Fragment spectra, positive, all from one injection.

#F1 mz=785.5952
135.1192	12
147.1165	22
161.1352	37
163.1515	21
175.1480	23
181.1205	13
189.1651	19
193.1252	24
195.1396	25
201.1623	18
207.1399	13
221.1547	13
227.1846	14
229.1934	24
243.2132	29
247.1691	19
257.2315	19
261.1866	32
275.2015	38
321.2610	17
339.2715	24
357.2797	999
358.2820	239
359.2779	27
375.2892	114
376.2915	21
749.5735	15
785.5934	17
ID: The ion is C48H81O8+. Class: Steroids and steroid derivatives. Confidence 1.00. tR 5.2 min.
Assigned peaks: 785.5934 precursor; 375.2892 C24H39O3+; 357.2797 C24H37O2+
Structure candidates for C24H40O4 [2M+H]+, most likely first: ChenoDeoxyCholic acid, CC(CCC(=O)O)C1CCC2C3C(O)CC4CC(O)CCC4(C)C3CCC12C (0.30); Hyodeoxycholic acid, CC(CCC(=O)O)C1CCC2C3CC(O)C4CC(O)CCC4(C)C3CCC12C (0.06); something else (0.64)

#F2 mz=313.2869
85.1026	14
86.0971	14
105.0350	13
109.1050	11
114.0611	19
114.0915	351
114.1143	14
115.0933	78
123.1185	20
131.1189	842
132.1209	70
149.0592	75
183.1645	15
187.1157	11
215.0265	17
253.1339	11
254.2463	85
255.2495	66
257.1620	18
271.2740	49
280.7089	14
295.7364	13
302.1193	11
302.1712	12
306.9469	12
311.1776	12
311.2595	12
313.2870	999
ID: Likely formula C18H36N2O2 ([M+H]+, ion C18H37N2O2+). Class: Carboximidic acids and derivatives. Confidence 0.93. tR 5.3 min.
Assigned peaks: 313.2870 precursor; 271.2740 C16H35N2O+ (C2H2O lost); 131.1189 C6H15N2O+; 114.0915 C6H12NO+
Structure candidates for C18H36N2O2 [M+H]+, most likely first: CCCCCCCCCCCC(=O)NCCCCNC(C)=O (in silico) (0.22); something else (0.78)

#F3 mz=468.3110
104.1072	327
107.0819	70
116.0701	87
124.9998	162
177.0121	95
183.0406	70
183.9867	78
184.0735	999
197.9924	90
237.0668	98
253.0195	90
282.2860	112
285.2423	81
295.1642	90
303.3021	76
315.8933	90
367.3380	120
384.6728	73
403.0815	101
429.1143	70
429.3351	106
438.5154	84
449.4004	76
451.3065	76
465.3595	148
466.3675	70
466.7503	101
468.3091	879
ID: Level 3: LPC 14:0 | C22H46NO7P | [M+H]+. tR 5.4 min.
Assigned peaks: 468.3091 precursor; 285.2423 C17H33O3+; 237.0668 C12H14O3P+; 184.0735 C5H15NO4P+; 124.9998 C2H6O4P+; 116.0701 C5H10NO2+; 104.1072 C5H14NO+

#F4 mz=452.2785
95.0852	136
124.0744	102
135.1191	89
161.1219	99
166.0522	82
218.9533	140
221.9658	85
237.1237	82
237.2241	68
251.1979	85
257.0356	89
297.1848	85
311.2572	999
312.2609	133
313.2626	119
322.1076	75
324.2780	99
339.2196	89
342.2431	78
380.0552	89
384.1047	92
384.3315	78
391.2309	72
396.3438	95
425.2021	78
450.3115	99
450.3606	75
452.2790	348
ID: Fragments are those of a lysophosphatidylethanolamine. Mass fits LPE 16:1, C21H42NO7P, as [M+H]+. tR 5.5 min.
Assigned peaks: 452.2790 precursor; 342.2431 C15H37NO5P+; 311.2572 C19H35O3+; 297.1848 C13H30O5P+; 237.2241 C16H29O+; 166.0522 C8H8NO3+; 95.0852 C7H11+

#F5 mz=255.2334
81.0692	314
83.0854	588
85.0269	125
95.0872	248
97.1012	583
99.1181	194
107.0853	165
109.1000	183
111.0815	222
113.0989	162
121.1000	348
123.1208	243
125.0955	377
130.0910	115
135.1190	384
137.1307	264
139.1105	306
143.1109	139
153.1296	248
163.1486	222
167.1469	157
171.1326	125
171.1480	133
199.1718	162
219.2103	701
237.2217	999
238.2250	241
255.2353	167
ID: The ion is C16H31O2+. Confidence 1.00. tR 5.6 min.
Assigned peaks: 255.2353 precursor; 237.2217 C16H29O+ (H2O lost); 219.2103 C16H27+ (2 H2O lost); 199.1718 C12H23O2+ (C4H8 lost); 153.1296 C10H17O+; 135.1190 C10H15+; 125.0955 C8H13O+; 111.0815 C7H11O+; 107.0853 C8H11+; 99.1181 C7H15+; 97.1012 C7H13+; 95.0872 C7H11+; 83.0854 C6H11+; 81.0692 C6H9+

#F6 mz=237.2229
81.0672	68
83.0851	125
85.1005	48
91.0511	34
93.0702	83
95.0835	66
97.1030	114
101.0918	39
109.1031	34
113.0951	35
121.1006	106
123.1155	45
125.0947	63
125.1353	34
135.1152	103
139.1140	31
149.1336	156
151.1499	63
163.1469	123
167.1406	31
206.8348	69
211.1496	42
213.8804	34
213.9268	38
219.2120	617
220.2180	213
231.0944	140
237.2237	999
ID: The ion is C16H29O+. Confidence 0.99. tR 5.6 min.
Assigned peaks: 237.2237 precursor; 219.2120 C16H27+ (H2O lost); 151.1499 C11H19+ (C5H10O lost); 149.1336 C11H17+ (C5H12O lost); 121.1006 C9H13+; 113.0951 C7H13O+; 109.1031 C8H13+; 97.1030 C7H13+; 93.0702 C7H9+; 85.1005 C6H13+; 83.0851 C6H11+

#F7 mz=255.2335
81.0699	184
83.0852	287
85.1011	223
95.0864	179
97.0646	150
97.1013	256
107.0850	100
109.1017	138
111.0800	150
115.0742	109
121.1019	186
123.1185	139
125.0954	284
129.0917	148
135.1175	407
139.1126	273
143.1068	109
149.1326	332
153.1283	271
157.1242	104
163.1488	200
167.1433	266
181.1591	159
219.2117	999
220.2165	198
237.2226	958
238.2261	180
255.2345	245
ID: The ion is C16H31O2+. Confidence 1.00. tR 5.7 min.
Assigned peaks: 255.2345 precursor; 237.2226 C16H29O+ (H2O lost); 219.2117 C16H27+ (2 H2O lost); 181.1591 C12H21O+ (C4H10O lost); 167.1433 C11H19O+ (C5H12O lost); 157.1242 C9H17O2+ (C7H14 lost); 153.1283 C10H17O+; 143.1068 C8H15O2+; 139.1126 C9H15O+; 135.1175 C10H15+; 129.0917 C7H13O2+; 125.0954 C8H13O+; 123.1185 C9H15+; 121.1019 C9H13+; 111.0800 C7H11O+; 109.1017 C8H13+; 107.0850 C8H11+; 97.1013 C7H13+; 97.0646 C6H9O+; 95.0864 C7H11+; 85.1011 C6H13+; 83.0852 C6H11+; 81.0699 C6H9+

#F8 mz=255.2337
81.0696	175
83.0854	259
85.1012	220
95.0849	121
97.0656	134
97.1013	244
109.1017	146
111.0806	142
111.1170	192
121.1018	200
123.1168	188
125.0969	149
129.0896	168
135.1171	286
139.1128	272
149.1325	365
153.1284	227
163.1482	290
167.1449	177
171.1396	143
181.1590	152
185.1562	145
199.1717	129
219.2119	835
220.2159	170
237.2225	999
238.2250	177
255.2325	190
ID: The ion is C16H31O2+. Confidence 1.00. tR 5.7 min.
Assigned peaks: 255.2325 precursor; 237.2225 C16H29O+ (H2O lost); 219.2119 C16H27+ (2 H2O lost); 199.1717 C12H23O2+ (C4H8 lost); 185.1562 C11H21O2+ (C5H10 lost); 181.1590 C12H21O+ (C4H10O lost); 171.1396 C10H19O2+ (C6H12 lost); 167.1449 C11H19O+ (C5H12O lost); 153.1284 C10H17O+; 139.1128 C9H15O+; 135.1171 C10H15+; 125.0969 C8H13O+; 123.1168 C9H15+; 121.1018 C9H13+; 111.1170 C8H15+; 111.0806 C7H11O+; 109.1017 C8H13+; 97.1013 C7H13+; 97.0656 C6H9O+; 95.0849 C7H11+; 85.1012 C6H13+; 83.0854 C6H11+; 81.0696 C6H9+

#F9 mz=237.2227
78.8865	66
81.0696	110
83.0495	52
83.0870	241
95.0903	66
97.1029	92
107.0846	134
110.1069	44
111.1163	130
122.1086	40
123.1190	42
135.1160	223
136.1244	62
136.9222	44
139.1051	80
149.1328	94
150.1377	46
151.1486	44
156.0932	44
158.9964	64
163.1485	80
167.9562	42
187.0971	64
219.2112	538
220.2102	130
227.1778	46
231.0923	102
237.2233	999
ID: The ion is C16H29O+. Confidence 0.99. tR 5.7 min.
Assigned peaks: 237.2233 precursor; 219.2112 C16H27+ (H2O lost); 163.1485 C12H19+ (C4H10O lost); 151.1486 C11H19+ (C5H10O lost); 149.1328 C11H17+ (C5H12O lost); 135.1160 C10H15+; 111.1163 C8H15+; 107.0846 C8H11+; 97.1029 C7H13+; 83.0870 C6H11+; 83.0495 C5H7O+; 81.0696 C6H9+

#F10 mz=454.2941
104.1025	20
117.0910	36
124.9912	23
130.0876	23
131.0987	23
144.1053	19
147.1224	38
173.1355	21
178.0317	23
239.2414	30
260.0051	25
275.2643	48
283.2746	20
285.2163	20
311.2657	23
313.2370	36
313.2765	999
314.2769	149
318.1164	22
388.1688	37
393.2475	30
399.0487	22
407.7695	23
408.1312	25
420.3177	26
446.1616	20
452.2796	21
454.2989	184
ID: LPE 16:0, C21H44NO7P, [M+H]+; lysophosphatidylethanolamine by its class-specific fragments. tR 5.7 min.
Assigned peaks: 454.2989 precursor; 313.2765 C19H37O3+

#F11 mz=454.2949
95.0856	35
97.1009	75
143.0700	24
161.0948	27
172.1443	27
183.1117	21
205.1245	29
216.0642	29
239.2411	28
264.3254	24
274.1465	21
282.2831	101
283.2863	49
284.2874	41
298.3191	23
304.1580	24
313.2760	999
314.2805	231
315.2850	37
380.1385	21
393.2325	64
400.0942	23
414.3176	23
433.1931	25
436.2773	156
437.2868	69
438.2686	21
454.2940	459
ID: LPE 16:0, C21H44NO7P, [M+H]+; lysophosphatidylethanolamine by its class-specific fragments. tR 5.9 min.
Assigned peaks: 454.2940 precursor; 313.2760 C19H37O3+; 282.2831 C18H36NO+; 97.1009 C7H13+

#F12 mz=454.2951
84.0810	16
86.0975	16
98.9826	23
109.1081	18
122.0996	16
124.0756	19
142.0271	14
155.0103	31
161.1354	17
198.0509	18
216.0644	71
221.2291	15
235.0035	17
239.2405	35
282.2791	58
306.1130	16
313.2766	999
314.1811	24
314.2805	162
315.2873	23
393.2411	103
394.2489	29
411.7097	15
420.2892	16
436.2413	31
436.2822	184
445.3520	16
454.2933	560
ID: Level 3: LPE 16:0 | C21H44NO7P | [M+H]+. The spectrum gives chain length, not branching or attachment site. tR 5.9 min.
Assigned peaks: 454.2933 precursor; 436.2822 C21H43NO6P+ (H2O lost); 393.2411 C19H38O6P+ (C2H7NO lost); 313.2766 C19H37O3+; 282.2791 C18H36NO+

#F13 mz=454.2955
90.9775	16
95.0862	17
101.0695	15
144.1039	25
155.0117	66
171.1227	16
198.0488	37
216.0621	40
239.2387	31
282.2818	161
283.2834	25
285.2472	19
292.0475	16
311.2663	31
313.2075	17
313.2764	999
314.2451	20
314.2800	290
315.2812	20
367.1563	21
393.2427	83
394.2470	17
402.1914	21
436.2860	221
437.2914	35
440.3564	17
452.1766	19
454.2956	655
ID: LPE 16:0, C21H44NO7P, [M+H]+; lysophosphatidylethanolamine by its class-specific fragments. tR 5.9 min.
Assigned peaks: 454.2956 precursor; 436.2860 C21H43NO6P+ (H2O lost); 393.2427 C19H38O6P+ (C2H7NO lost); 313.2764 C19H37O3+; 282.2818 C18H36NO+; 155.0117 C3H8O5P+

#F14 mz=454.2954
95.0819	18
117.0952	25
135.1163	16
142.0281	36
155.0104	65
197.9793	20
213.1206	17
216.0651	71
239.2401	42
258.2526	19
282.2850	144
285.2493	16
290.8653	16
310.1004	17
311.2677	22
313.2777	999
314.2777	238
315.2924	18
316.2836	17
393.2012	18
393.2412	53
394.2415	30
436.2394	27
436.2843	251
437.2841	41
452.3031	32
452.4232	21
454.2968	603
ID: [M+H]+ of LPE 16:0, C21H44NO7P (rule-based lipid annotation). The spectrum gives chain length, not branching or attachment site. tR 5.9 min.
Assigned peaks: 454.2968 precursor; 436.2843 C21H43NO6P+ (H2O lost); 393.2412 C19H38O6P+ (C2H7NO lost); 313.2777 C19H37O3+; 239.2401 C16H31O+; 155.0104 C3H8O5P+

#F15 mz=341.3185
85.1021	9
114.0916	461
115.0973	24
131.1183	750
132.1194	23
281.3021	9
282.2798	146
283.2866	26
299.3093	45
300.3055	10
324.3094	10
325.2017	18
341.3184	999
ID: Likely formula C20H40N2O2 ([M+H]+, ion C20H41N2O2+). Class: Carboximidic acids and derivatives. Confidence 0.99. tR 6.0 min.
Assigned peaks: 341.3184 precursor; 299.3093 C18H39N2O+ (C2H2O lost); 282.2798 C18H36NO+ (C2H5NO lost); 131.1183 C6H15N2O+; 114.0916 C6H12NO+
Structure candidates for C20H40N2O2 [M+H]+, most likely first: N-Acetyl-Myristoyl-Putrescine, CCCCCCCCCCCCCC(=O)NCCCCNC(C)=O (in silico) (0.09); something else (0.91)

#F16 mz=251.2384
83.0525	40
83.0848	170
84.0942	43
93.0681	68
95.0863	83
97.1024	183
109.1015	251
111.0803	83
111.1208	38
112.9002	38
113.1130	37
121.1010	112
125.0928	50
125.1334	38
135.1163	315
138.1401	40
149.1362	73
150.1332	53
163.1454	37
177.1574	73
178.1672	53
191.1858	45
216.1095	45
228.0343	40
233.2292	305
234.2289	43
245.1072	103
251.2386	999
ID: The ion is C17H31O+. Confidence 0.97. tR 6.0 min.
Assigned peaks: 251.2386 precursor; 233.2292 C17H29+ (H2O lost); 135.1163 C10H15+; 125.1334 C9H17+; 121.1010 C9H13+; 111.0803 C7H11O+; 109.1015 C8H13+; 97.1024 C7H13+; 95.0863 C7H11+; 83.0848 C6H11+

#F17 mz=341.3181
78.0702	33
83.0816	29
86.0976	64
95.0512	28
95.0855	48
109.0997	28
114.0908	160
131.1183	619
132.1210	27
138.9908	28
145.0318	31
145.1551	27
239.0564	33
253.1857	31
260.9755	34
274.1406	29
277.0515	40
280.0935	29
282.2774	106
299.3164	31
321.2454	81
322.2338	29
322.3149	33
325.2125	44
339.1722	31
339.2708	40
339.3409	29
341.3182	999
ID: Likely formula C20H40N2O2 ([M+H]+, ion C20H41N2O2+). Class: Carboximidic acids and derivatives. Confidence 0.96. tR 6.0 min.
Assigned peaks: 341.3182 precursor; 131.1183 C6H15N2O+; 114.0908 C6H12NO+; 95.0855 C7H11+; 95.0512 C6H7O+; 86.0976 C5H12N+
Structure candidates for C20H40N2O2 [M+H]+, most likely first: N-(6-amino-6-oxohexyl)tetradecanamide, CCCCCCCCCCCCCC(=O)NCCCCCC(N)=O (0.06); N-Acetyl-Myristoyl-Putrescine, CCCCCCCCCCCCCC(=O)NCCCCNC(C)=O (in silico) (0.05); something else (0.89)

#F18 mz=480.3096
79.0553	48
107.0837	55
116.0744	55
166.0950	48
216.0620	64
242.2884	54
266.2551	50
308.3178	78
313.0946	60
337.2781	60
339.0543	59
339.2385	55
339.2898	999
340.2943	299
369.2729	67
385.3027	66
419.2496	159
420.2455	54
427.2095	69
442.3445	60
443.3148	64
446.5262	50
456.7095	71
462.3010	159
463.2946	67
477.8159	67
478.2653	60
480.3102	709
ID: Level 3: LPE 18:1 | C23H46NO7P | [M+H]+. tR 6.0 min.
Assigned peaks: 480.3102 precursor; 462.3010 C23H45NO6P+ (H2O lost); 339.2898 C21H39O3+; 337.2781 C21H37O3+; 216.0620 C5H15NO6P+; 79.0553 C6H7+

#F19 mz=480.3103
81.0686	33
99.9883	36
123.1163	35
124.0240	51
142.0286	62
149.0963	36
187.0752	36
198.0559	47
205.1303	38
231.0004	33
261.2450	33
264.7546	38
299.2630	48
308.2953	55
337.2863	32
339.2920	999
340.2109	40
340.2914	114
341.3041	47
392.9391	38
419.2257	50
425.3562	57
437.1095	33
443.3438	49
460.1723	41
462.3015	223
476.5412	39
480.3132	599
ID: Level 3: LPE 18:1 | C23H46NO7P | [M+H]+. tR 6.1 min.
Assigned peaks: 480.3132 precursor; 462.3015 C23H45NO6P+ (H2O lost); 341.3041 C21H41O3+; 339.2920 C21H39O3+; 308.2953 C20H38NO+

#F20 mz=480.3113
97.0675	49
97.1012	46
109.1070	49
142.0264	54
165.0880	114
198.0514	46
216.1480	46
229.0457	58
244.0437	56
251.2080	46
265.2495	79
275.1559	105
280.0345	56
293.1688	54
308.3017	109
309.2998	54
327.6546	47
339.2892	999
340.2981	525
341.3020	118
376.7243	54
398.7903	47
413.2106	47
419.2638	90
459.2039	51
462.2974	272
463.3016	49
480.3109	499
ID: Fragments are those of a lysophosphatidylethanolamine. Mass fits LPE 18:1, C23H46NO7P, as [M+H]+. tR 6.1 min.
Assigned peaks: 480.3109 precursor; 462.2974 C23H45NO6P+ (H2O lost); 339.2892 C21H39O3+; 142.0264 C2H9NO4P+; 97.1012 C7H13+

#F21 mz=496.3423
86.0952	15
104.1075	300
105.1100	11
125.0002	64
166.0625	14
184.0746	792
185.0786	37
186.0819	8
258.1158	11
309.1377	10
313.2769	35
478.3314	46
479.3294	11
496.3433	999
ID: Lipid: LPC 16:0 (C24H50NO7P, [M+H]+). tR 6.1 min.
Assigned peaks: 496.3433 precursor; 478.3314 C24H49NO6P+ (H2O lost); 313.2769 C19H37O3+; 184.0746 C5H15NO4P+; 125.0002 C2H6O4P+; 104.1075 C5H14NO+

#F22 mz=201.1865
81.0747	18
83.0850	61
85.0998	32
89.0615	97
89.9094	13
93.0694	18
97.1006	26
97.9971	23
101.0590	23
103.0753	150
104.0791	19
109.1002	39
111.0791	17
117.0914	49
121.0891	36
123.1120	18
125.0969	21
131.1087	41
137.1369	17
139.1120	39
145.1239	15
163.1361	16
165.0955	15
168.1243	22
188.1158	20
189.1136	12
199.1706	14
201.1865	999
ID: The ion is C12H25O2+. Class: Fatty Acyls. Confidence 1.00. tR 6.1 min.
Assigned peaks: 201.1865 precursor; 145.1239 C8H17O2+ (C4H8 lost); 139.1120 C9H15O+ (C3H10O lost); 131.1087 C7H15O2+ (C5H10 lost); 117.0914 C6H13O2+ (C6H12 lost); 109.1002 C8H13+ (C4H12O2 lost); 103.0753 C5H11O2+ (C7H14 lost); 101.0590 C5H9O2+; 97.1006 C7H13+; 93.0694 C7H9+; 83.0850 C6H11+

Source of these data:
Source: Homo sapiens
Instrument: impact
Clinical group: healthy
Material: feces
Method: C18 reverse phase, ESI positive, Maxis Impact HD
Time: day 12
Extract: ethanol-water (9:1)
Project: Malawi Legume Study
